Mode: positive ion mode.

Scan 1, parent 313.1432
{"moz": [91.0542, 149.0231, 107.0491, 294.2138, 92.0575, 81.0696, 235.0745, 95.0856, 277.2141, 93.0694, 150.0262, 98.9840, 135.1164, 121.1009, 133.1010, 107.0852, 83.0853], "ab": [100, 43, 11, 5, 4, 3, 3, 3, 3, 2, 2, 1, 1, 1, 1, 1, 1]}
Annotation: Ion formula C19H21O4+; adduct and structure open. Observed at 10.8 min.
Peak formulas, by exact mass: 149.0231 C8H5O3+ (loss of C11H16O); 107.0491 C7H7O+; 91.0542 C7H7+

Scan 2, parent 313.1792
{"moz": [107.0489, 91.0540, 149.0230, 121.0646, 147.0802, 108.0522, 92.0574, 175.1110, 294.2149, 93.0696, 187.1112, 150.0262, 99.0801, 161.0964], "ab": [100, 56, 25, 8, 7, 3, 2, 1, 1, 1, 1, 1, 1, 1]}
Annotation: Tentative composition C20H25O3+. Observed at 10.9 min.
Peak formulas, by exact mass: 149.0230 C8H5O3+ (loss of C12H20); 147.0802 C10H11O+ (loss of C10H14O2); 121.0646 C8H9O+ (loss of C12H16O2); 107.0489 C7H7O+; 91.0540 C7H7+

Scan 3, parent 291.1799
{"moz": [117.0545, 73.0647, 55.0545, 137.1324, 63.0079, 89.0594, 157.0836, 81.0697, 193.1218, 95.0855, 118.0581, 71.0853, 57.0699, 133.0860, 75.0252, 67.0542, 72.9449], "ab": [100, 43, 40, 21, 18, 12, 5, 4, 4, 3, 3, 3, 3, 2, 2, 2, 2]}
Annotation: Likely formula C14H26O6 ([M+H]+, ion C14H27O6+). Observed at 10.9 min.
Structure candidates for C14H26O6 [M+H]+, most likely first: CC(OC(=O)OC(C)(C)C)C(C)OC(=O)OC(C)(C)C: 0.08; CC(C)COC(=O)OC(C)C(C)OC(=O)OCC(C)C: 0.04; butan-2-yl 3-butan-2-yloxycarbonyloxybutan-2-yl carbonate, CCC(C)OC(=O)OC(C)C(C)OC(=O)OC(C)CC: 0.04; other: 0.84
Peak formulas, by exact mass: 193.1218 C12H17O2+ (loss of C2H10O4); 137.1324 C10H17+ (loss of C4H10O6); 117.0545 C5H9O3+ (loss of C9H18O3); 89.0594 C4H9O2+; 81.0697 C6H9+; 73.0647 C4H9O+; 63.0079 CH3O3+; 55.0545 C4H7+

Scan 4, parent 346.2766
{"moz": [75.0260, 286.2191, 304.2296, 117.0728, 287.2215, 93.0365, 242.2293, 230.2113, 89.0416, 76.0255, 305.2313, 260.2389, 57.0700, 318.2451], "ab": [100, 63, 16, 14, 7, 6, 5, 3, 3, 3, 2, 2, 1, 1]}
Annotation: Level 4: C19H39NO2S | [M+H]+. Observed at 11.0 min.
Peak formulas, by exact mass: 304.2296 C16H34NO2S+ (loss of C3H6); 286.2191 C16H32NOS+ (loss of C3H8O); 117.0728 C6H13S+; 93.0365 C3H9OS+; 75.0260 C3H7S+

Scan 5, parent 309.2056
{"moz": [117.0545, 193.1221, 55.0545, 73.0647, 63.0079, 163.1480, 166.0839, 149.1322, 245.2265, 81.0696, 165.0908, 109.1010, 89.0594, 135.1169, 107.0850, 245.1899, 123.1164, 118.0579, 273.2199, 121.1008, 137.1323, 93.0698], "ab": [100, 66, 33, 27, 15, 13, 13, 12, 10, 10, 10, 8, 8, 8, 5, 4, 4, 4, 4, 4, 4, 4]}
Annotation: Tentative composition C18H29O4+. Observed at 11.0 min.
Peak formulas, by exact mass: 245.1899 C17H25O+ (loss of CH2O2 + H2O); 193.1221 C12H17O2+ (loss of C6H12O2); 165.0908 C10H13O2+ (loss of C8H16O2); 163.1480 C12H19+ (loss of C6H10O4); 149.1322 C11H17+ (loss of C7H12O4); 137.1323 C10H17+ (loss of C8H12O4); 135.1169 C10H15+ (loss of C8H14O4); 123.1164 C9H15+ (loss of C9H14O4); 121.1008 C9H13+ (loss of C9H16O4); 117.0545 C5H9O3+ (loss of C13H20O); 109.1010 C8H13+; 107.0850 C8H11+; 81.0696 C6H9+; 73.0647 C4H9O+; 63.0079 CH3O3+; 55.0545 C4H7+

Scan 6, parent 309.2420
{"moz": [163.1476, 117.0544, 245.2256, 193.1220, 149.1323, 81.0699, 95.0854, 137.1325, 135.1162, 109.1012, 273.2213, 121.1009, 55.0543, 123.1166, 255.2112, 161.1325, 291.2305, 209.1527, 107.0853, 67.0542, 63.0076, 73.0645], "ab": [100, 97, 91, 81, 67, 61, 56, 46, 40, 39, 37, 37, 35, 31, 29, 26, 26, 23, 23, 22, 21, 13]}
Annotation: Likely formula C19H32O3 ([M+H]+, ion C19H33O3+). Observed at 11.0 min.
Peak formulas, by exact mass: 291.2305 C19H31O2+ (loss of H2O); 273.2213 C19H29O+ (loss of 2 H2O); 255.2112 C19H27+ (loss of 3 H2O); 245.2256 C18H29+ (loss of CH2O2 + H2O); 209.1527 C13H21O2+ (loss of C6H12O); 193.1220 C12H17O2+ (loss of C7H16O); 163.1476 C12H19+ (loss of C7H14O3); 161.1325 C12H17+ (loss of C7H16O3); 149.1323 C11H17+ (loss of C8H16O3); 137.1325 C10H17+ (loss of C9H16O3); 135.1162 C10H15+ (loss of C9H18O3); 123.1166 C9H15+ (loss of C10H18O3); 121.1009 C9H13+ (loss of C10H20O3); 117.0544 C5H9O3+ (loss of C14H24); 109.1012 C8H13+; 107.0853 C8H11+; 95.0854 C7H11+; 81.0699 C6H9+; 73.0645 C4H9O+; 67.0542 C5H7+; 63.0076 CH3O3+; 55.0543 C4H7+

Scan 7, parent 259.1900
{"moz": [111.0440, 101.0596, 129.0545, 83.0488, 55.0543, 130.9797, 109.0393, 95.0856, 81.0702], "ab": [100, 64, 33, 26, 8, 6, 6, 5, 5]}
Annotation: Likely formula C14H26O4 ([M+H]+, ion C14H27O4+). Observed at 11.1 min.
Structure candidates for C14H26O4 [M+H]+, most likely first: Diisobutyl adipate, CC(C)COC(=O)CCCCC(=O)OCC(C)C: 0.25; dibutyladipate, CCCCOC(=O)CCCCC(=O)OCCCC: 0.14; other: 0.61
Peak formulas, by exact mass: 129.0545 C6H9O3+ (loss of C8H18O); 111.0440 C6H7O2+ (loss of C8H20O2); 101.0596 C5H9O2+ (loss of C9H18O2); 95.0856 C7H11+ (loss of C7H16O4); 83.0488 C5H7O+ (loss of C9H20O3); 81.0702 C6H9+ (loss of C8H18O4); 55.0543 C4H7+

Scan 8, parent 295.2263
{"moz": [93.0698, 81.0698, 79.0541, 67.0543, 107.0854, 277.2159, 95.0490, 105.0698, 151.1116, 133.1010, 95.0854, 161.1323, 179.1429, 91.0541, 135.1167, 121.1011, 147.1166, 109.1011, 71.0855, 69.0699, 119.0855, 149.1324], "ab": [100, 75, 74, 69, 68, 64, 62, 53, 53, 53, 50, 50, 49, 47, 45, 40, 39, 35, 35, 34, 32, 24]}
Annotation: Ion formula C18H31O3+; adduct and structure open. Observed at 11.3 min.
Peak formulas, by exact mass: 277.2159 C18H29O2+ (loss of H2O); 179.1429 C12H19O+ (loss of C6H12O2); 161.1323 C12H17+ (loss of C6H14O3); 151.1116 C10H15O+ (loss of C8H16O2); 149.1324 C11H17+ (loss of C7H14O3); 147.1166 C11H15+ (loss of C7H16O3); 135.1167 C10H15+ (loss of C8H16O3); 133.1010 C10H13+ (loss of C8H18O3); 121.1011 C9H13+ (loss of C9H18O3); 119.0855 C9H11+ (loss of C9H20O3); 109.1011 C8H13+ (loss of C10H18O3); 107.0854 C8H11+ (loss of C10H20O3); 105.0698 C8H9+ (loss of C10H22O3); 95.0854 C7H11+; 95.0490 C6H7O+; 93.0698 C7H9+; 91.0541 C7H7+; 81.0698 C6H9+; 79.0541 C6H7+; 71.0855 C5H11+; 69.0699 C5H9+; 67.0543 C5H7+

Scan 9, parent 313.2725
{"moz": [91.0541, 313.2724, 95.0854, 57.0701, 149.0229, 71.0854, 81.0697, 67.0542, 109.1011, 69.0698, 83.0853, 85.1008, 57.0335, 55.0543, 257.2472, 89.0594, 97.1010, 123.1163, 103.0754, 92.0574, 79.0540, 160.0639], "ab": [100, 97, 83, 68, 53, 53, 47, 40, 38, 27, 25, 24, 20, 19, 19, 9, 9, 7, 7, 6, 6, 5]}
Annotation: Ion formula C19H37O3+; adduct and structure open. Observed at 12.2 min.
Peak formulas, by exact mass: 313.2724 precursor; 257.2472 C16H33O2+ (loss of C3H4O); 123.1163 C9H15+ (loss of C10H22O3); 109.1011 C8H13+; 103.0754 C5H11O2+; 97.1010 C7H13+; 95.0854 C7H11+; 91.0541 C7H7+; 85.1008 C6H13+; 83.0853 C6H11+; 81.0697 C6H9+; 79.0540 C6H7+; 71.0854 C5H11+; 69.0698 C5H9+; 67.0542 C5H7+; 57.0701 C4H9+; 57.0335 C3H5O+; 55.0543 C4H7+

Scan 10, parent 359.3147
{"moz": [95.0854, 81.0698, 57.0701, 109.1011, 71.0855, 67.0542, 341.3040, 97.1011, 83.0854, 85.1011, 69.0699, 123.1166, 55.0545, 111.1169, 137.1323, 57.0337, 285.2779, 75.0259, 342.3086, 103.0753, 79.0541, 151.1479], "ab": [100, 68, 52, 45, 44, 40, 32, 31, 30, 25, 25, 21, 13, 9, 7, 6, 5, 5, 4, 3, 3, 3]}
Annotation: MG 18:0, C21H42O4, [M+H]+ (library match). Observed at 12.8 min.
Peak formulas, by exact mass: 341.3040 C21H41O3+ (loss of H2O); 285.2779 C18H37O2+ (loss of C3H6O2); 151.1479 C11H19+; 137.1323 C10H17+; 123.1166 C9H15+; 111.1169 C8H15+; 109.1011 C8H13+; 103.0753 C5H11O2+; 97.1011 C7H13+; 95.0854 C7H11+; 85.1011 C6H13+; 83.0854 C6H11+; 81.0698 C6H9+; 71.0855 C5H11+; 69.0699 C5H9+; 67.0542 C5H7+; 57.0701 C4H9+; 57.0337 C3H5O+; 55.0545 C4H7+

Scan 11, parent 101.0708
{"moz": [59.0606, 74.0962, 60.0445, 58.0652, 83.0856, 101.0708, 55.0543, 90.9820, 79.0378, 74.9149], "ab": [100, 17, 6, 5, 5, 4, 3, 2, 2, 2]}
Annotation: Likely formula C4H8N2O ([M+H]+, ion C4H9N2O+). Likely class: Carboxylic acids and derivatives. Observed at 13.5 min.
Structure candidates for C4H8N2O [M+H]+, most likely first: CC(=O)N(C)C=N (in silico): 0.20; other: 0.80
Peak formulas, by exact mass: 101.0708 precursor; 60.0445 C2H6NO+ (loss of C2H3N); 59.0606 C2H7N2+ (loss of C2H2O); 58.0652 C3H8N+ (loss of HNCO)

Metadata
Organisms in the study include: Aspergillaceae sp., Meruliaceae sp.
Acquired on: Q Exactive Plus
Preparation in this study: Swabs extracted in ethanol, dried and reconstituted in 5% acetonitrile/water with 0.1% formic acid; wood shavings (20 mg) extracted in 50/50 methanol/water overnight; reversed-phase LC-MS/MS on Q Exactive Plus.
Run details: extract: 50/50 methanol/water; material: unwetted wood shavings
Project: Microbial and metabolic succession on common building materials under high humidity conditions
Keywords: metabolomics, built environment, wood
